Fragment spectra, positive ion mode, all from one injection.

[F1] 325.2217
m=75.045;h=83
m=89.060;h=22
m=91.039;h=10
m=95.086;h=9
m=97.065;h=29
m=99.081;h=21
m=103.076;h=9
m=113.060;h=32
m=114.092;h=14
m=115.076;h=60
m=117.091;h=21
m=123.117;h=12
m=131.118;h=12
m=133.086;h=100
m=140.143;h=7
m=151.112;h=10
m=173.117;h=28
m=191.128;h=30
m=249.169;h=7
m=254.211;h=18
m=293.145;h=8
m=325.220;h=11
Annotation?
Peaks explained: 133.086 C6H13O3+, 75.045 C3H7O2+. C15H33O7+; most likely C15H32O7 as [M+H]+. No structure assigned. Estimated probability 0.91. Elutes at 4.5 min.
Ranked candidates for C15H32O7 [M+H]+: CC(O)COCC(COCC(C)OCC(C)O)OCC(C)O: 0.10; other: 0.90

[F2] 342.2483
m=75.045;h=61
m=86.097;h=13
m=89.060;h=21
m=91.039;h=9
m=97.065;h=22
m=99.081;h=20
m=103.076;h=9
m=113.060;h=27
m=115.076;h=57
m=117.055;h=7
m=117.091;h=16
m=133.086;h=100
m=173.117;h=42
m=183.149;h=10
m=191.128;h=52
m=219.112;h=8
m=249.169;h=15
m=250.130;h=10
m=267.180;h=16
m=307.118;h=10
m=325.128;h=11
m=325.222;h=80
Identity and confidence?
Peaks explained: 173.117 C9H17O3+, 133.086 C6H13O3+, 115.076 C6H11O2+, 113.060 C6H9O2+, 97.065 C6H9O+, 75.045 C3H7O2+. C15H36NO7+; most likely C15H32O7 as [M+NH4]+. No structure assigned. Estimated probability 0.97. Elutes at 4.3 min.
Ranked candidates for C15H32O7 [M+NH4]+: CC(O)COCC(COCC(C)OCC(C)O)OCC(C)O: 0.12; other: 0.88

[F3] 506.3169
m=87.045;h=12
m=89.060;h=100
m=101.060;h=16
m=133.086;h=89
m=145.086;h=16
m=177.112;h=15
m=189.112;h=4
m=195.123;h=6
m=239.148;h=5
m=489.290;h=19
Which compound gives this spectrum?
Main product ions: 133.086 C6H13O3+, 89.060 C4H9O2+. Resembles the [M+NH4]+ spectrum of undecaethylene glycol (OCCOCCOCCOCCOCCOCCOCCOCCOCCOCCOCCO, m/z 520.3328); the precursor differs by -CH2. Formula C21H44O12, [M+NH4]+. The formula is firmer than the structure. Elutes at 3.9 min.

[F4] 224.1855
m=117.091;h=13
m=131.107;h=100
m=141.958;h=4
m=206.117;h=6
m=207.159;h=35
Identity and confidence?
Assigned ions: 207.159 C10H23O4+, 131.107 C7H15O2+, 117.091 C6H13O2+. C10H26NO4+; most likely C10H22O4 as [M+NH4]+. No structure assigned. Class: Organooxygen compounds. Estimated probability 0.96. Elutes at 4.6 min.
Ranked candidates for C10H22O4 [M+NH4]+: COCC(C)OCC(C)OCC(C)O: 0.08; 3-[3-(3-methoxypropoxy)propoxy]propan-1-ol, COCCCOCCCOCCCO: 0.07; 1-[1-(2-methoxypropoxy)propan-2-yloxy]propan-2-ol, COC(C)COCC(C)OCC(C)O: 0.07; 1-[2-(2-methoxypropoxy)propoxy]propan-2-ol, COC(C)COC(C)COCC(C)O: 0.03; other: 0.75

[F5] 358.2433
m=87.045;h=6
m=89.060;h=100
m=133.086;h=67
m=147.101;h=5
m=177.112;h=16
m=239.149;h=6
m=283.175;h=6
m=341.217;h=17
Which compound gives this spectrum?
Fragments: 341.217 C15H33O8+, 177.112 C8H17O4+, 133.086 C6H13O3+, 89.060 C4H9O2+. C15H36NO8+; most likely C15H32O8 as [M+NH4]+. No structure assigned. Class: Organooxygen compounds. Estimated probability 1.00. Elutes at 3.7 min.
Ranked candidates for C15H32O8 [M+NH4]+: COCCOCCOCCOCCOCCOCCOCCO: 0.30; OCCCOCCOCCOCCOCCOCCOCCO: 0.19; CC(O)COCCOCCOCCOCCOCCOCCO: 0.17; CC(CO)OCCOCCOCCOCCOCCOCCO (in silico): 0.03; other: 0.31

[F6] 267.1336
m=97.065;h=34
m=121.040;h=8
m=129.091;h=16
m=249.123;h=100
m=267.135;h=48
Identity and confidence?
Assigned ions: 249.123 C13H17N2O3+, 129.091 C7H13O2+, 121.040 C6H5N2O+, 97.065 C6H9O+. C13H19N2O4+; most likely C13H18N2O4 as [M+H]+. No structure assigned. Estimated probability 0.84. Elutes at 3.9 min.
Ranked candidates for C13H18N2O4 [M+H]+: COc1cc(OC)nc(C2CCCCC2C(=O)O)n1: 0.14; other: 0.86

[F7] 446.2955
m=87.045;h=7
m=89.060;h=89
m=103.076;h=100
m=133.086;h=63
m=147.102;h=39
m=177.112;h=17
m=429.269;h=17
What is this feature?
C19H44NO10+; most likely C19H40O10 as [M+NH4]+. No structure assigned. Class: Organooxygen compounds. Estimated probability 0.98. Elutes at 4.4 min.
Ranked candidates for C19H40O10 [M+NH4]+: nonaethylene glycol monomethyl ether, COCCOCCOCCOCCOCCOCCOCCOCCOCCO: 0.50; other: 0.50

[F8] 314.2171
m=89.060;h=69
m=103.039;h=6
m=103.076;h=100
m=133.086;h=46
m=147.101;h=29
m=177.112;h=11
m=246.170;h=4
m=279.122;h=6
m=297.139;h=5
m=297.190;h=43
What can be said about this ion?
Assigned ions: 297.190 C13H29O7+, 133.086 C6H13O3+, 103.076 C5H11O2+, 89.060 C4H9O2+. C13H32NO7+; most likely C13H28O7 as [M+NH4]+. No structure assigned. Estimated probability 0.98. Elutes at 3.8 min.
Ranked candidates for C13H28O7 [M+NH4]+: hexaethylene glycol monomethyl ether, COCCOCCOCCOCCOCCOCCO: 0.46; other: 0.54

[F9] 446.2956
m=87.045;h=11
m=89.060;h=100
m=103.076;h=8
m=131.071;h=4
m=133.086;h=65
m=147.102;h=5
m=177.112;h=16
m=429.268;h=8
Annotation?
Fragment formulas: 133.086 C6H13O3+, 89.060 C4H9O2+. C19H44NO10+; most likely C19H40O10 as [M+NH4]+. No structure assigned. Class: Organooxygen compounds. Estimated probability 0.99. Elutes at 4.3 min.
Ranked candidates for C19H40O10 [M+NH4]+: CC(O)COCCOCCOCCOCCOCCOCCOCCOCCO: 0.27; CC(CO)OCCOCCOCCOCCOCCOCCOCCOCCO (in silico): 0.09; nonaethylene glycol monomethyl ether, COCCOCCOCCOCCOCCOCCOCCOCCOCCO: 0.07; OCCCOCCOCCOCCOCCOCCOCCOCCOCCO (in silico): 0.04; other: 0.53

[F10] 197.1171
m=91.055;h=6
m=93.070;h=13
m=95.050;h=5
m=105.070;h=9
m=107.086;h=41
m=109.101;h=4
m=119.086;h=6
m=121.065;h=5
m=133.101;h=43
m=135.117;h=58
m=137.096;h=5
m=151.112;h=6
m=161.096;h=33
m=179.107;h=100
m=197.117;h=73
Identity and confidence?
Losses: H2O (water) to 179.107, H4O2 (two waters) to 161.096. [M+H]+ of Loliolide (C11H16O3); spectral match. CC1(C)CC(O)CC2(C)OC(=O)C=C12. (Organoheterocyclic compounds / Benzofurans). Elutes at 4.5 min.

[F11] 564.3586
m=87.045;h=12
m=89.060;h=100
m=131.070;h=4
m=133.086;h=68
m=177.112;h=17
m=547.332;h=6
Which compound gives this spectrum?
Fragment formulas: 133.086 C6H13O3+, 89.060 C4H9O2+. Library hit: dodecaethylene glycol; C24H50O13; [M+NH4]+; OCCOCCOCCOCCOCCOCCOCCOCCOCCOCCOCCOCCO. Compound class: Organic oxygen compounds > Organooxygen compounds. Elutes at 4.4 min.

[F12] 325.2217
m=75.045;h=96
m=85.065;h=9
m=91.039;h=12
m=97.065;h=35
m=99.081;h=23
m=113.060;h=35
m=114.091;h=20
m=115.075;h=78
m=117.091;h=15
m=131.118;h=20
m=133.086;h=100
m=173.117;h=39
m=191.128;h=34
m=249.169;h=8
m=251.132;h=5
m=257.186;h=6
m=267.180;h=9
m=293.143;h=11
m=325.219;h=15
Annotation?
Assigned ions: 133.086 C6H13O3+, 75.045 C3H7O2+. C15H33O7+; most likely C15H32O7 as [M+H]+. No structure assigned. Estimated probability 0.94. Elutes at 4.3 min.
Ranked candidates for C15H32O7 [M+H]+: CC(O)COCC(COCC(C)OCC(C)O)OCC(C)O: 0.10; other: 0.90

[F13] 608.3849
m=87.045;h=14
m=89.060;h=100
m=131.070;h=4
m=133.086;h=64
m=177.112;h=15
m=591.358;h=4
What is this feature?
Peaks explained: 177.112 C8H17O4+, 133.086 C6H13O3+, 89.060 C4H9O2+, 87.045 C4H7O2+. Tentative: HO-PEG13-OH (C26H54O14, [M+NH4]+), OCCOCCOCCOCCOCCOCCOCCOCCOCCOCCOCCOCCOCCO, or a close isomer. Elutes at 4.5 min.

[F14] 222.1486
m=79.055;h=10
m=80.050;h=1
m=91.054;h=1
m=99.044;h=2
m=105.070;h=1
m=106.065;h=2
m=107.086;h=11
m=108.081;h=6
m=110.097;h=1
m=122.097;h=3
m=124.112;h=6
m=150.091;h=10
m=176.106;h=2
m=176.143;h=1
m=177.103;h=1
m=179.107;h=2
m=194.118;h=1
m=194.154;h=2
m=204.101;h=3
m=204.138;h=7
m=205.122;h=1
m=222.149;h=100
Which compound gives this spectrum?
Main product ions: 204.138 C13H18NO+, 150.091 C9H12NO+, 107.086 C8H11+, 79.055 C6H7+. The ion is C13H20NO2+. Estimated probability 1.00. Elutes at 3.7 min.

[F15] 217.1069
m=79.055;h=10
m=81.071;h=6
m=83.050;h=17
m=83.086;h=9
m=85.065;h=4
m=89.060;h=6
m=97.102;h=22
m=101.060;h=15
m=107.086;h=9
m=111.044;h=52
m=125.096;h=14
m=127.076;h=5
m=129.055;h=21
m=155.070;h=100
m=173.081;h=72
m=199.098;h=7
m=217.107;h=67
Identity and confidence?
Main product ions: 173.081 C8H13O4+, 155.070 C8H11O3+, 111.044 C6H7O2+, 97.102 C7H13+. The ion is C10H17O5+. Estimated probability 0.99. Elutes at 4.2 min.

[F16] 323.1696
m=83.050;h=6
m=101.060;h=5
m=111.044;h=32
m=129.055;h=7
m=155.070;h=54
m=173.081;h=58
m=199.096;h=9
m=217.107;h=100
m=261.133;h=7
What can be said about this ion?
The ion is C14H27O8+. Class: Fatty Acyls. Estimated probability 0.98. Elutes at 4.1 min.

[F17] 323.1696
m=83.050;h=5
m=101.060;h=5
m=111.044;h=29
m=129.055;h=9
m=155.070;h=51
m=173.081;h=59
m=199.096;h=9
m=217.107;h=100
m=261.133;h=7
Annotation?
Main product ions: 217.107 C10H17O5+, 173.081 C8H13O4+, 155.070 C8H11O3+, 111.044 C6H7O2+. The ion is C14H27O8+. Class: Fatty Acyls. Estimated probability 0.98. Elutes at 4.3 min.

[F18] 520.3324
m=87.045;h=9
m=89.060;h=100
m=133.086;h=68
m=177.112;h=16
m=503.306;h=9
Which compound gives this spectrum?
Main product ions: 133.086 C6H13O3+, 89.060 C4H9O2+. C22H46O12, seen as [M+NH4]+. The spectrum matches undecaethylene glycol, OCCOCCOCCOCCOCCOCCOCCOCCOCCOCCOCCO (MSI level 2). Class: Organic oxygen compounds > Organooxygen compounds. Elutes at 4.3 min.

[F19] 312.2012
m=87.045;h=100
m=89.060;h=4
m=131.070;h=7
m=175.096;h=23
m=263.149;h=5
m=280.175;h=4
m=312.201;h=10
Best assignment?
Fragment formulas: 280.175 C12H26NO6+, 263.149 C12H23O6+, 131.070 C6H11O3+, 89.060 C4H9O2+, 87.045 C4H7O2+. C13H30NO7+; most likely C13H26O7 as [M+NH4]+. No structure assigned. Class: Organooxygen compounds. Estimated probability 0.99. Elutes at 3.9 min.
Ranked candidates for C13H26O7 [M+NH4]+: COCCOCCOCCOCCOCCOC(C)=O: 0.18; 2-methoxy-1,4,7,10,13,16-hexaoxacyclooctadecane, COC1COCCOCCOCCOCCOCCO1: 0.07; COCCOCCOCCOCCOCCOCC=O: 0.03; other: 0.72

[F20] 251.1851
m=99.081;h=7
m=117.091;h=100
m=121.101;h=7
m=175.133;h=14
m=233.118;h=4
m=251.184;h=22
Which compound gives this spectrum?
Peaks explained: 175.133 C9H19O3+, 117.091 C6H13O2+. C12H27O5+; most likely C12H26O5 as [M+H]+. No structure assigned. Class: Organooxygen compounds. Estimated probability 0.98. Elutes at 4.5 min.

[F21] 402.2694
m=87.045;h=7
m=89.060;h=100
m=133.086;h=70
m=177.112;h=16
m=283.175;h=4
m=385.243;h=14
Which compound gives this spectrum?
Main product ions: 177.112 C8H17O4+, 133.086 C6H13O3+, 89.060 C4H9O2+. C17H40NO9+; most likely C17H36O9 as [M+NH4]+. No structure assigned. Class: Organooxygen compounds. Estimated probability 0.98. Elutes at 4.0 min.
Ranked candidates for C17H36O9 [M+NH4]+: COCCOCCOCCOCCOCCOCCOCCOCCO: 0.23; OCCOCCOCCOCCCOCCOCCOCCOCCO (in silico): 0.06; OCCOCCOCCCOCCOCCOCCOCCOCCO (in silico): 0.03; other: 0.68

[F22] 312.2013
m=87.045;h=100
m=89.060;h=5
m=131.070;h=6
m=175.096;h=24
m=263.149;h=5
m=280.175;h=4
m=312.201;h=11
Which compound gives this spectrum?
Main product ions: 280.175 C12H26NO6+, 263.149 C12H23O6+, 131.070 C6H11O3+, 89.060 C4H9O2+, 87.045 C4H7O2+. C13H30NO7+; most likely C13H26O7 as [M+NH4]+. No structure assigned. Class: Organooxygen compounds. Estimated probability 0.99. Elutes at 4.0 min.
Ranked candidates for C13H26O7 [M+NH4]+: COCCOCCOCCOCCOCCOC(C)=O: 0.18; 2-methoxy-1,4,7,10,13,16-hexaoxacyclooctadecane, COC1COCCOCCOCCOCCOCCO1: 0.07; COCCOCCOCCOCCOCCOCC=O: 0.03; other: 0.72

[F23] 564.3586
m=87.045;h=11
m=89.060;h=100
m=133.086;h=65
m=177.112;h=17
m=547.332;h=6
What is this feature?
Fragment formulas: 133.086 C6H13O3+, 89.060 C4H9O2+. dodecaethylene glycol, C24H50O13, [M+NH4]+, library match (level 2). SMILES OCCOCCOCCOCCOCCOCCOCCOCCOCCOCCOCCOCCO. Compound class: Organooxygen compounds. Elutes at 4.4 min.

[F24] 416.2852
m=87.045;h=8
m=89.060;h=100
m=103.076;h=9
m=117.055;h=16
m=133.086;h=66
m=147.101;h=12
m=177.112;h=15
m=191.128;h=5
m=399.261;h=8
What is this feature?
C18H42NO9+; most likely C18H38O9 as [M+NH4]+. No structure assigned. Class: Organooxygen compounds. Estimated probability 0.97. Elutes at 4.5 min.
Ranked candidates for C18H38O9 [M+NH4]+: CC(O)COC(C)COCCOCCOCCOCCOCCOCCO (in silico): 0.13; COCCOCCOCCOCCOCCOCCOCCOCCCO: 0.05; COCCOCCOCCOCCOCCOCCOCCOCCOC: 0.05; CC(CO)OCC(C)OCCOCCOCCOCCOCCOCCO (in silico): 0.03; other: 0.74

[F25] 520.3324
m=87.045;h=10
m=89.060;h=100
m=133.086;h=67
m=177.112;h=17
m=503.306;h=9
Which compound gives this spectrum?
Peaks explained: 177.112 C8H17O4+, 133.086 C6H13O3+, 89.060 C4H9O2+. Putatively undecaethylene glycol (C22H46O12, [M+NH4]+): OCCOCCOCCOCCOCCOCCOCCOCCOCCOCCOCCO. Belongs to Organic oxygen compounds > Organooxygen compounds. Elutes at 4.2 min.

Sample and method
Source given for the study: environmental samples
Instrument: Q Exactive
Preparation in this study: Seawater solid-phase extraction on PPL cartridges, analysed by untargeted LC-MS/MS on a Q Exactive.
Extract: PPL solid-phase extraction
Material: coastal sea water DOM
Data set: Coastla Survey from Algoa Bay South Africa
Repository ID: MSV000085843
